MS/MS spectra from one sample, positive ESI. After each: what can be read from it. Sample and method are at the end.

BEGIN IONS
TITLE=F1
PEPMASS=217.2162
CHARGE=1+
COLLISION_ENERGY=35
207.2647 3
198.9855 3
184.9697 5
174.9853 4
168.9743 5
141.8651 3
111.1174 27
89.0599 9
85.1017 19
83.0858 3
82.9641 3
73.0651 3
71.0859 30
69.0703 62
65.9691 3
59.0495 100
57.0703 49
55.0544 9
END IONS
Ion C13H29O2+, likely [M+H]+ of C13H28O2; structure open. Confidence 0.99. Elutes at 0.2 min.
Peak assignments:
55.0544 C4H7+ loss of C9H22O2
57.0703 C4H9+ loss of C9H20O2
59.0495 C3H7O+ loss of C10H22O
69.0703 C5H9+ loss of C8H20O2
71.0859 C5H11+ loss of C8H18O2
85.1017 C6H13+ loss of C7H16O2
111.1174 C8H15+ loss of C5H14O2

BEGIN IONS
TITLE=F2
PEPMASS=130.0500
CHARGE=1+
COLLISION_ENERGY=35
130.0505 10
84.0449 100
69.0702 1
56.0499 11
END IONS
Composition C5H8NO3+; not identified further. Confidence 1.00. Elutes at 0.7 min.
Peak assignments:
56.0499 C3H6N+ loss of C2H2O3
84.0449 C4H6NO+ loss of CH2O2
130.0505 C5H8NO3+ (precursor)
Possible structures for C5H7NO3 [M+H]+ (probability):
Pyroglutamic acid, O=C1CCC(C(=O)O)N1: 0.34
3-methyl-4-oxoazetidine-2-carboxylic acid, CC1C(=O)NC1C(=O)O: 0.08
4-Oxoproline, O=C1CNC(C(=O)O)C1: 0.04
not listed: 0.54

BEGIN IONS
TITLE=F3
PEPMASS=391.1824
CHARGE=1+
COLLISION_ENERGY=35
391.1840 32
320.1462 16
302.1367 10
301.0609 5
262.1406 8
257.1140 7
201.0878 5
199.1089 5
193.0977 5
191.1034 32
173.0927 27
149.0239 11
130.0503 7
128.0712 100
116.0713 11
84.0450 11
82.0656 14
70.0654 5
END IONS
Ion C15H27N4O8+, likely [M+H]+ of C15H26N4O8; structure open. Confidence 0.99. Elutes at 0.8 min.
Peak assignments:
70.0654 C4H8N+
82.0656 C5H8N+
84.0450 C4H6NO+
116.0713 C5H10NO2+
128.0712 C6H10NO2+
130.0503 C5H8NO3+
149.0239 C8H5O3+
173.0927 C7H13N2O3+
191.1034 C7H15N2O4+
193.0977 C10H13N2O2+ loss of C5H14N2O6
199.1089 C9H15N2O3+ loss of C6H12N2O5
201.0878 C8H13N2O4+ loss of C7H14N2O4
257.1140 C11H17N2O5+ loss of C4H10N2O3
262.1406 C10H20N3O5+ loss of C5H7NO3
302.1367 C12H20N3O6+ loss of C3H7NO2
320.1462 C12H22N3O7+ loss of C3H5NO
391.1840 C15H27N4O8+ (precursor)
Possible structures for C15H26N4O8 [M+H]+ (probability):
alanyl-gamma-glutamyl-meso-diaminopimelic acid, CC(N)C(=O)NC(CCC(=O)NC(CCCC(N)C(=O)O)C(=O)O)C(=O)O: 0.48
CC(NC(=O)C(CCCC(N)C(=O)O)NC(=O)CCC(N)C(=O)O)C(=O)O: 0.07
not listed: 0.45

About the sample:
Organism or sample type: Vibrio cholerae
Acquired on: Thermo Fusion Orbitrap
Material: bacterial cells
Strain: N16961 background
Method: rp pos
Run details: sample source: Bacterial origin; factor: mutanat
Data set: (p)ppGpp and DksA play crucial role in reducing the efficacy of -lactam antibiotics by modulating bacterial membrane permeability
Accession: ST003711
